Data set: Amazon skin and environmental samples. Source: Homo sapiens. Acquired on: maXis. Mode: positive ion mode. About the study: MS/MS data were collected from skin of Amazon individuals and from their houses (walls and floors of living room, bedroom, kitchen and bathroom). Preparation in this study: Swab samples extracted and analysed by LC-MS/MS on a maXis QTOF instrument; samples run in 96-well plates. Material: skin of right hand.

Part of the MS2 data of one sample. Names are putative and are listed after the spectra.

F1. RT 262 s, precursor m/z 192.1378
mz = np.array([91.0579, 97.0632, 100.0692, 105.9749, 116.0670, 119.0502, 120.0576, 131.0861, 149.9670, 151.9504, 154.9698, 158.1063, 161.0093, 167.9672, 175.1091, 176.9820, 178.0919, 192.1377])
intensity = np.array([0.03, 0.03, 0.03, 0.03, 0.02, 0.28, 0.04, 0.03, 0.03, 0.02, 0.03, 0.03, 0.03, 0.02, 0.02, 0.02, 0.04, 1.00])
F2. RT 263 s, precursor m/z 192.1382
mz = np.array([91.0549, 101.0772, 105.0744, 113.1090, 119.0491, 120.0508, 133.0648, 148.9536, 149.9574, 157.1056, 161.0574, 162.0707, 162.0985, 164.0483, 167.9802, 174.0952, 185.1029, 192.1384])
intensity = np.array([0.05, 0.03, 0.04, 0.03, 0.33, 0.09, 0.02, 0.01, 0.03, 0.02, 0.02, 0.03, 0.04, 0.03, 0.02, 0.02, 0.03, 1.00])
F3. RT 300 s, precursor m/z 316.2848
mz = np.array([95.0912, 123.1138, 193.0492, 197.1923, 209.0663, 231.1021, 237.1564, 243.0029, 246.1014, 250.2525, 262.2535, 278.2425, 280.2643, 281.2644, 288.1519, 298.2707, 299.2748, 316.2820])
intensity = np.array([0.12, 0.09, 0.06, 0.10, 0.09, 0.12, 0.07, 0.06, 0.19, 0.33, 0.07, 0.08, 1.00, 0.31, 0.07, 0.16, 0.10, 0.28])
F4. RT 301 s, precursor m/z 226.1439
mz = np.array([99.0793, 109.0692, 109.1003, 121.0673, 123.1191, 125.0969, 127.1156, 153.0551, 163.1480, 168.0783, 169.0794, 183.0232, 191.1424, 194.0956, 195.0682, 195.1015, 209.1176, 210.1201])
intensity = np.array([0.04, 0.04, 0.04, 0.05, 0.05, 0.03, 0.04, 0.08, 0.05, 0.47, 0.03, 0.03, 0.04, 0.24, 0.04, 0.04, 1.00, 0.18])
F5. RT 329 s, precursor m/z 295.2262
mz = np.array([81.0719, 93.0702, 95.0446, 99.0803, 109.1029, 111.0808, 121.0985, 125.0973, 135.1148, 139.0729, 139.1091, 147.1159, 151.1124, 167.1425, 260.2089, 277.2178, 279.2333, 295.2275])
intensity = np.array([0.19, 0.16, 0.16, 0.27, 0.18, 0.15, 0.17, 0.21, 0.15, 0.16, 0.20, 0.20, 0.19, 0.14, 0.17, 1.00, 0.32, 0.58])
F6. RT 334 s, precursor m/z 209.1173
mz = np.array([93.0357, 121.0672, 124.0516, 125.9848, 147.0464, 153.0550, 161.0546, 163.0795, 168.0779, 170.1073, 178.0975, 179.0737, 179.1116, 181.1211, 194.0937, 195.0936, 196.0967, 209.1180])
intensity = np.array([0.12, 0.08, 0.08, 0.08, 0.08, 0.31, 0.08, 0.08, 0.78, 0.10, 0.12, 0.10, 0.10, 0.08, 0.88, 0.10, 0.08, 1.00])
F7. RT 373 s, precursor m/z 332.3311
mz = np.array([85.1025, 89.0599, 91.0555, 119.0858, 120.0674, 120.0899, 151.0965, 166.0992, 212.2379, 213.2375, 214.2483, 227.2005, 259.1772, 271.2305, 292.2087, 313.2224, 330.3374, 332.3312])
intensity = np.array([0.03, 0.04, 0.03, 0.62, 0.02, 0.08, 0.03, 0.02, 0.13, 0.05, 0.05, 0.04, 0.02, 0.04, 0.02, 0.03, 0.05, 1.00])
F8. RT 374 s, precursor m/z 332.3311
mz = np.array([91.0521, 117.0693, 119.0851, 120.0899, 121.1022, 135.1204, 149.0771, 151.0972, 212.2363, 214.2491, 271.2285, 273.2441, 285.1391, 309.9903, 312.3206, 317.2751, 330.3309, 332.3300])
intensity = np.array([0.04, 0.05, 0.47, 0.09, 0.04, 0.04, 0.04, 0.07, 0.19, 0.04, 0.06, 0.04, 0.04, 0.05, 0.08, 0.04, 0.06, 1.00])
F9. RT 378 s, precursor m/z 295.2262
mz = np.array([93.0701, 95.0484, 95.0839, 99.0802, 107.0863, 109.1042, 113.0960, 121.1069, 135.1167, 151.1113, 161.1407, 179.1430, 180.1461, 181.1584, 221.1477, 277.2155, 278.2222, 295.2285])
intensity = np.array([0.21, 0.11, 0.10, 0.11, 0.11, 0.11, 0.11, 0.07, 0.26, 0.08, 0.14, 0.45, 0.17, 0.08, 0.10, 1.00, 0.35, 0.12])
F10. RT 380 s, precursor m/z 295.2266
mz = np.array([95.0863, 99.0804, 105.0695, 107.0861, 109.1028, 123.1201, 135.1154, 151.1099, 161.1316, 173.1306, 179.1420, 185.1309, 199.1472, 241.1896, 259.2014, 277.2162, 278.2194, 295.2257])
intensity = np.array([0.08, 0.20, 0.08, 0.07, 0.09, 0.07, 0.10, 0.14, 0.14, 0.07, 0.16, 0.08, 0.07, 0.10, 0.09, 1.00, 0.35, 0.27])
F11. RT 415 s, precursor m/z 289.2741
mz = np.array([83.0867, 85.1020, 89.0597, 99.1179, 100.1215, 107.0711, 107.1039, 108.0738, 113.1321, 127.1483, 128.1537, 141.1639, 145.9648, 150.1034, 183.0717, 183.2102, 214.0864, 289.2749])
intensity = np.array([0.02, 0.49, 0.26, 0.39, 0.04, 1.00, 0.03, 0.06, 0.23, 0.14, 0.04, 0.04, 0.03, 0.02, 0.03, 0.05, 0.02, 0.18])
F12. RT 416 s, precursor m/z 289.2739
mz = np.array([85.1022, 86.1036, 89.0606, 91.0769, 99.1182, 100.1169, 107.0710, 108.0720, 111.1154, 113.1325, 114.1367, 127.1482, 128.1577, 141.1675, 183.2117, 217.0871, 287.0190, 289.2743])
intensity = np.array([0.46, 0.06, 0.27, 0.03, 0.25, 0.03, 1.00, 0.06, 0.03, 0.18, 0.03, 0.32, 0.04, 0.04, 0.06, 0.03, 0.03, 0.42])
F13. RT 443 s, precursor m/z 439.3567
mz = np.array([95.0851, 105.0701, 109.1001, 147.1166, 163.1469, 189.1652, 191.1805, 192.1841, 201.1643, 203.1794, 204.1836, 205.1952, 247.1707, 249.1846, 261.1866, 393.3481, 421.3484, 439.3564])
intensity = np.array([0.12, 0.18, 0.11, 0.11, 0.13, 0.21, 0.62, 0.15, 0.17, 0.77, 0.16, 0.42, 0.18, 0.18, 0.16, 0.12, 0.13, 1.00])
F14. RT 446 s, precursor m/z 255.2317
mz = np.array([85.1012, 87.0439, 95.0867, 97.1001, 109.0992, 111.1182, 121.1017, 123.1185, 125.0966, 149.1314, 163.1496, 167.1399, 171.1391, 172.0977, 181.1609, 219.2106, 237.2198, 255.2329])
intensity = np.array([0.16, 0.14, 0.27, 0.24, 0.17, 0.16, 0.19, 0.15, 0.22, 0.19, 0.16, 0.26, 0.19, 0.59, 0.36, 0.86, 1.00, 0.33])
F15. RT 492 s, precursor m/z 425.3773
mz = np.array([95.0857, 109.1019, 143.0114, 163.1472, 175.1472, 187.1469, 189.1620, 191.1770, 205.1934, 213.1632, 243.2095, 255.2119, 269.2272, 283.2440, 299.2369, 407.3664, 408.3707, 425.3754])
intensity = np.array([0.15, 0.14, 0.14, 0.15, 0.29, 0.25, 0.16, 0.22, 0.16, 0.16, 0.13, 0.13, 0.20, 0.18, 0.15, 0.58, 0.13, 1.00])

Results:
F1 (192.1378): Ion formula C12H18NO+; adduct and structure open.
Peaks: 119.0502 C8H7O+ (loss of C4H11N) | 120.0576 C8H8O+• | 131.0861 C10H11+ (loss of C2H7NO) | 192.1377 C12H18NO+ precursor
F2 (192.1382): Ion formula C12H18NO+; adduct and structure open.
Peaks: 91.0549 C7H7+ | 119.0491 C8H7O+ (loss of C4H11N) | 133.0648 C9H9O+ (loss of C3H9N) | 192.1384 C12H18NO+ precursor
F3 (316.2848): Ion formula C18H38NO3+; adduct and structure open.
Possible structures (probability): 0.09 FA 18:1+1O, CCCCCCCCC1OC1CCCCCCCC(=O)O as [M+NH4]+ | 0.05 Prosopine, CC(O)CCCCCCCCCCC1CCC(O)C(CO)N1 as [M+H]+ | 0.86 something else
Peaks: 250.2525 C17H32N+ (loss of CH6O3) | 262.2535 C18H32N+ (loss of 3 H2O) | 280.2643 C18H34NO+ (loss of 2 H2O) | 316.2820 C18H38NO3+ precursor
F4 (226.1439): Likely formula C12H16O3 ([M+NH4]+, ion C12H20NO3+).
Possible structures (probability): 0.36 Elemicin, C=CCc1cc(OC)c(OC)c(OC)c1 as [M+NH4]+ | 0.15 3,4,5-Trimethoxyamphetamine, COc1cc(CC(C)N)cc(OC)c1OC as [M+H]+ | 0.10 gamma-Asarone, C=CCc1cc(OC)c(OC)cc1OC as [M+NH4]+ | 0.39 something else
Peaks: 153.0551 C8H9O3+ (loss of C4H11N) | 168.0783 C9H12O3+• | 209.1176 C12H17O3+ (loss of NH3)
F5 (295.2262): Ion formula C18H31O3+; adduct and structure open.
Peaks: 93.0702 C7H9+ | 99.0803 C6H11O+ | 111.0808 C7H11O+ | 147.1159 C11H15+ | 151.1124 C10H15O+ | 167.1425 C11H19O+ | 277.2178 C18H29O2+ (loss of H2O) | 295.2275 C18H31O3+ precursor
F6 (209.1173): Ion formula C12H17O3+; adduct and structure open.
Possible structures for C12H16O3 [M+H]+ (probability): 0.23 Elemicin, C=CCc1cc(OC)c(OC)c(OC)c1 | 0.10 Isoelemicin, CC=Cc1cc(OC)c(OC)c(OC)c1 | 0.08 gamma-Asarone, C=CCc1cc(OC)c(OC)cc1OC | 0.07 alpha-Asarone, CC=Cc1cc(OC)c(OC)cc1OC | 0.06 1,3,5-trimethoxy-2-prop-2-enylbenzene, C=CCc1c(OC)cc(OC)cc1OC | 0.46 something else
Peaks: 153.0550 C8H9O3+ (loss of C4H8) | 168.0779 C9H12O3+• | 194.0937 C11H14O3+• | 209.1180 C12H17O3+ precursor
F7 (332.3311): Ion formula C23H42N+; adduct and structure open.
Peaks: 119.0858 C9H11+ | 212.2379 C14H30N+ | 332.3312 C23H42N+ precursor
F8 (332.3311): Ion formula C23H42N+; adduct and structure open.
Peaks: 117.0693 C9H9+ | 119.0851 C9H11+ | 121.1022 C9H13+ | 212.2363 C14H30N+ | 332.3300 C23H42N+ precursor
F9 (295.2262): Likely formula C18H30O3 ([M+H]+, ion C18H31O3+).
Peaks: 93.0701 C7H9+ | 95.0484 C6H7O+ | 99.0802 C6H11O+ | 107.0863 C8H11+ | 113.0960 C7H13O+ | 135.1167 C10H15+ | 151.1113 C10H15O+ | 179.1430 C12H19O+ | 181.1584 C12H21O+ | 277.2155 C18H29O2+ (loss of H2O) | 295.2285 C18H31O3+ precursor
F10 (295.2266): Ion formula C18H31O3+; adduct and structure open.
Peaks: 95.0863 C7H11+ | 99.0804 C6H11O+ | 105.0695 C8H9+ | 107.0861 C8H11+ | 161.1316 C12H17+ | 179.1420 C12H19O+ | 199.1472 C15H19+ (loss of C3H12O3) | 277.2162 C18H29O2+ (loss of H2O) | 295.2257 C18H31O3+ precursor
F11 (289.2741): Likely formula C17H36O3 ([M+H]+, ion C17H37O3+).
Possible structures for C17H36O3 [M+H]+ (probability): 0.39 2-(2-tridecoxyethoxy)ethanol, CCCCCCCCCCCCCOCCOCCO | 0.04 2-[2-(11-methyldodecoxy)ethoxy]ethanol, CC(C)CCCCCCCCCCOCCOCCO | 0.57 something else
Peaks: 85.1020 C6H13+ | 99.1179 C7H15+ | 107.0711 C4H11O3+ | 113.1321 C8H17+ | 127.1483 C9H19+ | 141.1639 C10H21+ | 183.2102 C13H27+ | 289.2749 C17H37O3+ precursor
F12 (289.2739): Likely formula C17H36O3 ([M+H]+, ion C17H37O3+).
Possible structures for C17H36O3 [M+H]+ (probability): 0.39 2-(2-tridecoxyethoxy)ethanol, CCCCCCCCCCCCCOCCOCCO | 0.04 2-[2-(11-methyldodecoxy)ethoxy]ethanol, CC(C)CCCCCCCCCCOCCOCCO | 0.57 something else
Peaks: 85.1022 C6H13+ | 107.0710 C4H11O3+ | 113.1325 C8H17+ | 127.1482 C9H19+ | 183.2117 C13H27+ | 289.2743 C17H37O3+ precursor
F13 (439.3567): Ion formula C30H47O2+; adduct and structure open.
Peaks: 95.0851 C7H11+ | 105.0701 C8H9+ | 109.1001 C8H13+ | 147.1166 C11H15+ | 191.1805 C14H23+ | 201.1643 C15H21+ | 203.1794 C15H23+ | 205.1952 C15H25+ | 247.1707 C16H23O2+ | 249.1846 C16H25O2+ | 261.1866 C17H25O2+ | 421.3484 C30H45O+ (loss of H2O) | 439.3564 C30H47O2+ precursor
F14 (255.2317): Ion formula C16H31O2+; adduct and structure open.
Peaks: 85.1012 C6H13+ | 87.0439 C4H7O2+ | 121.1017 C9H13+ | 125.0966 C8H13O+ | 171.1391 C10H19O2+ (loss of C6H12) | 219.2106 C16H27+ (loss of 2 H2O) | 237.2198 C16H29O+ (loss of H2O) | 255.2329 C16H31O2+ precursor
F15 (425.3773): Ion formula C30H49O+; adduct and structure open.
Peaks: 95.0857 C7H11+ | 109.1019 C8H13+ | 163.1472 C12H19+ | 175.1472 C13H19+ | 187.1469 C14H19+ | 213.1632 C16H21+ | 243.2095 C18H27+ | 255.2119 C19H27+ | 269.2272 C20H29+ | 299.2369 C21H31O+ | 407.3664 C30H47+ (loss of H2O) | 425.3754 C30H49O+ precursor
